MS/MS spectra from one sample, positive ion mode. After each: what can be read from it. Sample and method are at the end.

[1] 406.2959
mz=145.1010; intensity=108; annotation=C11H13+
mz=147.1186; intensity=311
mz=149.1334; intensity=250
mz=159.1149; intensity=91
mz=213.1680; intensity=130
mz=325.2535; intensity=467; annotation=C23H33O+
mz=326.2557; intensity=173
mz=329.1966; intensity=141
mz=353.2487; intensity=277; annotation=C24H33O2+
mz=354.2562; intensity=100
mz=371.2578; intensity=1000; annotation=C24H35O3+
mz=372.2548; intensity=195; annotation=C23H34NO3+
mz=389.2703; intensity=717; annotation=C24H37O4+
mz=390.2708; intensity=184
Result: C24H40NO4+; most likely C24H36O4 as [M+NH4]+. No structure assigned. Likely class: Steroids and steroid derivatives. (p = 0.96). Elutes at 5.1 min.
Structure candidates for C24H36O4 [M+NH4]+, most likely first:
  0.40 3,12-Diketocholanic acid, CC(CCC(=O)O)C1CCC2C3CCC4CC(=O)CCC4(C)C3CC(=O)C12C
  0.03 3,7-Diketocholanic acid, CC(CCC(=O)O)C1CCC2C3C(=O)CC4CC(=O)CCC4(C)C3CCC12C
  0.57 not listed

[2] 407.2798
mz=197.1325; intensity=250; annotation=C15H17+
mz=209.1349; intensity=278
mz=213.1629; intensity=185; annotation=C16H21+
mz=243.1406; intensity=418
mz=335.2358; intensity=233; annotation=C24H31O+
mz=351.2299; intensity=344
mz=352.2349; intensity=182
mz=353.2468; intensity=1000; annotation=C24H33O2+
mz=369.2433; intensity=898
mz=370.2458; intensity=302
mz=371.2565; intensity=522; annotation=C24H35O3+
mz=387.2543; intensity=264
mz=389.2678; intensity=389; annotation=C24H37O4+
mz=407.2825; intensity=206; annotation=C24H39O5+ precursor
Result: The ion is C24H39O5+. Likely class: Steroids and steroid derivatives. (p = 1.00). Elutes at 4.4 min.

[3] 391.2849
mz=145.1019; intensity=265
mz=159.1186; intensity=75
mz=199.1495; intensity=108
mz=201.1650; intensity=96
mz=215.1777; intensity=148; annotation=C16H23+
mz=309.2581; intensity=741; annotation=C23H33+
mz=310.2637; intensity=150
mz=319.2442; intensity=89
mz=337.2526; intensity=307; annotation=C24H33O+
mz=355.2640; intensity=963; annotation=C24H35O2+
mz=356.2679; intensity=205
mz=373.2739; intensity=1000; annotation=C24H37O3+
mz=374.2780; intensity=333
mz=391.2849; intensity=239; annotation=C24H39O4+ precursor
Result: Level 3: C24H38O4 | [M+H]+ | 12-Ketolithocholic acid or isomer | CC(CCC(=O)O)C1CCC2C3CCC4CC(O)CCC4(C)C3CC(=O)C12C. (Lipids and lipid-like molecules > Steroids and steroid derivatives). Elutes at 5.1 min.

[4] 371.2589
mz=121.1008; intensity=143; annotation=C9H13+
mz=145.1011; intensity=181; annotation=C11H13+
mz=147.1172; intensity=667; annotation=C11H15+
mz=159.1189; intensity=163
mz=197.1319; intensity=240; annotation=C15H17+
mz=199.1476; intensity=240; annotation=C15H19+
mz=213.1625; intensity=152; annotation=C16H21+
mz=307.2367; intensity=170
mz=325.2536; intensity=1000; annotation=C23H33O+
mz=326.2567; intensity=251
mz=335.2340; intensity=159
mz=353.2457; intensity=157; annotation=C24H33O2+
mz=354.2605; intensity=146
mz=371.2589; intensity=940; annotation=C24H35O3+ precursor
Result: The ion is C24H35O3+. Possibly formed in the source. (p = 0.99). Elutes at 5.1 min.

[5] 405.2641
mz=195.1171; intensity=83; annotation=C15H15+
mz=197.1331; intensity=125; annotation=C15H17+
mz=243.1383; intensity=132; annotation=C16H19O2+
mz=305.2277; intensity=212
mz=306.2307; intensity=81
mz=323.2372; intensity=283; annotation=C23H31O+
mz=351.2336; intensity=874
mz=352.2345; intensity=173
mz=369.2417; intensity=896; annotation=C24H33O3+
mz=370.2466; intensity=202
mz=387.2538; intensity=1000; annotation=C24H35O4+
mz=388.2574; intensity=217
mz=403.2279; intensity=129
mz=405.2628; intensity=125; annotation=C24H37O5+ precursor
Result: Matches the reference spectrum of 3a-7,12-diketo-cholanic-acid. Formula C24H36O5, ion [M+H]+, structure CC(CCC(=O)O)C1CCC2C3C(=O)CC4CC(O)CCC4(C)C3CC(=O)C12C. Belongs to Steroids and steroid derivatives. Elutes at 4.1 min.

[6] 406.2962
mz=147.1170; intensity=209; annotation=C11H15+
mz=149.1318; intensity=316; annotation=C11H17+
mz=269.1744; intensity=140; annotation=C15H25O4+
mz=307.2430; intensity=139; annotation=C23H31+
mz=325.2540; intensity=469
mz=326.2563; intensity=150
mz=329.2025; intensity=121
mz=335.2365; intensity=193; annotation=C24H31O+
mz=353.2443; intensity=284
mz=371.2589; intensity=1000; annotation=C24H35O3+
mz=372.2635; intensity=146
mz=389.2667; intensity=626; annotation=C24H37O4+
mz=390.2736; intensity=206; annotation=C24H38O4+•
mz=406.2959; intensity=178; annotation=C24H40NO4+ precursor
Result: C24H40NO4+; most likely C24H36O4 as [M+NH4]+. No structure assigned. Likely class: Steroids and steroid derivatives. (p = 0.97). Elutes at 5.1 min.
Structure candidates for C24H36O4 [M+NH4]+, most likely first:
  0.40 3,12-Diketocholanic acid, CC(CCC(=O)O)C1CCC2C3CCC4CC(=O)CCC4(C)C3CC(=O)C12C
  0.03 3,7-Diketocholanic acid, CC(CCC(=O)O)C1CCC2C3C(=O)CC4CC(=O)CCC4(C)C3CCC12C
  0.57 not listed

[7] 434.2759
mz=79.0531; intensity=150; annotation=C6H7+
mz=81.0718; intensity=133
mz=95.0858; intensity=227; annotation=C7H11+
mz=107.0851; intensity=219; annotation=C8H11+
mz=109.1020; intensity=163; annotation=C8H13+
mz=121.1026; intensity=411
mz=135.1189; intensity=466
mz=177.1641; intensity=995; annotation=C13H21+
mz=237.1853; intensity=399; annotation=C15H25O2+
mz=297.2056; intensity=850; annotation=C17H29O4+
mz=298.2113; intensity=207
mz=357.2263; intensity=1000; annotation=C19H33O6+
mz=358.2148; intensity=158
mz=358.2430; intensity=148
Result: C21H40NO8+; most likely C21H36O8 as [M+NH4]+. No structure assigned. Likely class: Carboxylic acids and derivatives. (p = 0.93). Elutes at 5.7 min.
Structure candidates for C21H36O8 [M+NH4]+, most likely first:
  0.07 [7-acetyloxy-4,4-bis(3-acetyloxypropyl)heptyl] acetate, CC(=O)OCCCC(CCCOC(C)=O)(CCCOC(C)=O)CCCOC(C)=O
  0.05 [(2S,3S,4R)-2,3,4-triacetyloxytridecyl] acetate, CCCCCCCCCC(OC(C)=O)C(OC(C)=O)C(COC(C)=O)OC(C)=O
  0.88 not listed

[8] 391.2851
mz=145.1022; intensity=252
mz=147.1167; intensity=58
mz=199.1490; intensity=99; annotation=C15H19+
mz=201.1643; intensity=77; annotation=C15H21+
mz=215.1807; intensity=73
mz=309.2585; intensity=734; annotation=C23H33+
mz=310.2622; intensity=130
mz=319.2431; intensity=61; annotation=C24H31+
mz=337.2532; intensity=228; annotation=C24H33O+
mz=355.2639; intensity=965; annotation=C24H35O2+
mz=356.2665; intensity=216
mz=373.2736; intensity=1000; annotation=C24H37O3+
mz=374.2768; intensity=211
mz=391.2835; intensity=230; annotation=C24H39O4+ precursor
Result: [M+H]+ of 12-Ketolithocholic acid (C24H38O4); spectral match. CC(CCC(=O)O)C1CCC2C3CCC4CC(O)CCC4(C)C3CC(=O)C12C Regioisomers cannot be ruled out by MS2. (Lipids and lipid-like molecules > Steroids and steroid derivatives). Elutes at 5.1 min.

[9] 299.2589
mz=81.0706; intensity=73; annotation=C6H9+
mz=83.0859; intensity=144; annotation=C6H11+
mz=97.1025; intensity=99
mz=109.1036; intensity=54
mz=111.1178; intensity=92
mz=123.1178; intensity=100
mz=141.1273; intensity=370; annotation=C9H17O+
mz=235.2443; intensity=66
mz=245.2264; intensity=90; annotation=C18H29+
mz=253.2519; intensity=239; annotation=C17H33O+
mz=263.2364; intensity=124; annotation=C18H31O+
mz=264.2433; intensity=58
mz=281.2481; intensity=160; annotation=C18H33O2+
mz=299.2582; intensity=1000; annotation=C18H35O3+ precursor
Result: The ion is C18H35O3+. Likely class: Fatty Acyls. (p = 1.00). Elutes at 6.6 min.

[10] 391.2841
mz=147.1167; intensity=150; annotation=C11H15+
mz=171.1302; intensity=94
mz=199.1484; intensity=130; annotation=C15H19+
mz=309.2605; intensity=153
mz=310.2631; intensity=113; annotation=C23H34+•
mz=327.2676; intensity=220; annotation=C23H35O+
mz=328.2691; intensity=114
mz=337.2541; intensity=268
mz=355.2625; intensity=614; annotation=C24H35O2+
mz=356.2630; intensity=225
mz=373.2737; intensity=1000; annotation=C24H37O3+
mz=374.2850; intensity=113
mz=389.2382; intensity=551
mz=391.2874; intensity=364; annotation=C24H39O4+ precursor
Result: The ion is C24H39O4+. Likely class: Steroids and steroid derivatives. (p = 1.00). Elutes at 4.9 min.
Structure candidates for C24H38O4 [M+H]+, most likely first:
  0.07 12-Ketolithocholic acid, CC(CCC(=O)O)C1CCC2C3CCC4CC(O)CCC4(C)C3CC(=O)C12C
  0.05 3beta-Hydroxy-11-oxo-5beta-cholan-24-oic Acid, CC(CCC(=O)O)C1CCC2C3CCC4CC(O)CCC4(C)C3C(=O)CC12C
  0.03 12alpha-hydroxy-3-oxo-5beta-cholan-24-oate, CC(CCC(=O)O)C1CCC2C3CCC4CC(=O)CCC4(C)C3CC(O)C12C
  0.03 7alpha-hydroxy-3-oxo-5beta-cholan-24-oate, CC(CCC(=O)O)C1CCC2C3C(O)CC4CC(=O)CCC4(C)C3CCC12C
  0.82 not listed

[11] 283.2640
mz=83.0866; intensity=455
mz=85.1022; intensity=332
mz=97.1022; intensity=274
mz=121.1022; intensity=223
mz=135.1174; intensity=352; annotation=C10H15+
mz=139.1120; intensity=362; annotation=C9H15O+
mz=149.1329; intensity=327; annotation=C11H17+
mz=153.1281; intensity=260
mz=163.1481; intensity=234
mz=167.1432; intensity=369; annotation=C11H19O+
mz=177.1643; intensity=233
mz=247.2421; intensity=962; annotation=C18H31+
mz=265.2536; intensity=1000; annotation=C18H33O+
mz=283.2645; intensity=224; annotation=C18H35O2+ precursor
Result: The ion is C18H35O2+. (p = 1.00). Elutes at 6.5 min.

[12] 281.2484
mz=81.0717; intensity=327
mz=95.0855; intensity=141; annotation=C7H11+
mz=97.1020; intensity=303
mz=107.0863; intensity=180; annotation=C8H11+
mz=109.1050; intensity=160
mz=111.1172; intensity=316; annotation=C8H15+
mz=141.1269; intensity=1000; annotation=C9H17O+
mz=151.1123; intensity=108; annotation=C10H15O+
mz=151.1514; intensity=125
mz=245.2246; intensity=180; annotation=C18H29+
mz=246.2321; intensity=115
mz=253.2517; intensity=106; annotation=C17H33O+
mz=263.2402; intensity=387
mz=281.2506; intensity=195
Result: The ion is C18H33O2+. (p = 0.94). Elutes at 6.6 min.

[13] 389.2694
mz=145.1020; intensity=65
mz=147.1180; intensity=162
mz=199.1488; intensity=54; annotation=C15H19+
mz=213.1654; intensity=53
mz=325.2526; intensity=406; annotation=C23H33O+
mz=326.2567; intensity=102
mz=335.2365; intensity=63; annotation=C24H31O+
mz=353.2468; intensity=150; annotation=C24H33O2+
mz=354.2520; intensity=54
mz=355.2631; intensity=61
mz=371.2581; intensity=1000; annotation=C24H35O3+
mz=372.2620; intensity=233
mz=373.2722; intensity=56
mz=389.2671; intensity=82; annotation=C24H37O4+ precursor
Result: The ion is C24H37O4+. Likely class: Steroids and steroid derivatives. (p = 1.00). Elutes at 5.1 min.

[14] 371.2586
mz=131.0848; intensity=87; annotation=C10H11+
mz=133.1007; intensity=122
mz=145.1041; intensity=165
mz=147.1174; intensity=417; annotation=C11H15+
mz=187.1491; intensity=93
mz=199.1535; intensity=160
mz=213.1617; intensity=94
mz=229.1590; intensity=96; annotation=C16H21O+
mz=307.2404; intensity=133; annotation=C23H31+
mz=325.2518; intensity=1000; annotation=C23H33O+
mz=326.2635; intensity=195
mz=335.2350; intensity=198; annotation=C24H31O+
mz=353.2475; intensity=250; annotation=C24H33O2+
mz=371.2597; intensity=831; annotation=C24H35O3+ precursor
Result: The ion is C24H35O3+. Possibly formed in the source. (p = 1.00). Elutes at 5.1 min.

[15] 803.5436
mz=89.0592; intensity=29
mz=133.0860; intensity=47
mz=171.1407; intensity=110
mz=199.1314; intensity=30
mz=373.2744; intensity=42; annotation=C24H37O3+
mz=391.2904; intensity=45
mz=392.2871; intensity=48
mz=413.2685; intensity=1000; annotation=C26H37O4+
mz=414.2707; intensity=185
mz=415.2648; intensity=42
mz=429.2465; intensity=30
mz=431.2828; intensity=41
mz=454.2809; intensity=27
mz=803.5438; intensity=151; annotation=C48H76NaO8+ precursor
Result: The ion is C48H76NaO8+. Likely class: Steroids and steroid derivatives. (p = 1.00). Elutes at 5.1 min.

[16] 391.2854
mz=145.1018; intensity=222; annotation=C11H13+
mz=199.1475; intensity=118; annotation=C15H19+
mz=201.1648; intensity=71
mz=213.1637; intensity=76; annotation=C16H21+
mz=215.1821; intensity=104
mz=309.2588; intensity=759; annotation=C23H33+
mz=310.2619; intensity=167
mz=337.2548; intensity=289
mz=338.2542; intensity=67
mz=355.2633; intensity=1000; annotation=C24H35O2+
mz=356.2662; intensity=256
mz=373.2747; intensity=871; annotation=C24H37O3+
mz=374.2778; intensity=267
mz=391.2847; intensity=236; annotation=C24H39O4+ precursor
Result: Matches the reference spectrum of 12-Ketolithocholic acid. Formula C24H38O4, ion [M+H]+, structure CC(CCC(=O)O)C1CCC2C3CCC4CC(O)CCC4(C)C3CC(=O)C12C. Belongs to Lipids and lipid-like molecules > Steroids and steroid derivatives. Elutes at 5.1 min.

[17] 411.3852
mz=81.0701; intensity=63; annotation=C6H9+
mz=87.0496; intensity=32
mz=97.1047; intensity=28
mz=100.1191; intensity=42
mz=109.1007; intensity=1000; annotation=C8H13+
mz=110.1047; intensity=80
mz=127.1118; intensity=297; annotation=C8H15O+
mz=267.2705; intensity=151
mz=363.3260; intensity=42; annotation=C24H43O2+
mz=393.3767; intensity=24
mz=394.3805; intensity=35
mz=409.1672; intensity=45
Result: The ion is C26H51O3+. Likely class: Fatty Acyls. (p = 1.00). Elutes at 8.4 min.

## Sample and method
Species: Homo sapiens
Acquired on: maXis impact HD
Sample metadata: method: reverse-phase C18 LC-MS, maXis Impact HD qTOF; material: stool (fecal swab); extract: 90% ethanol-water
Title: American Gut Phase 1 - Metabolomics
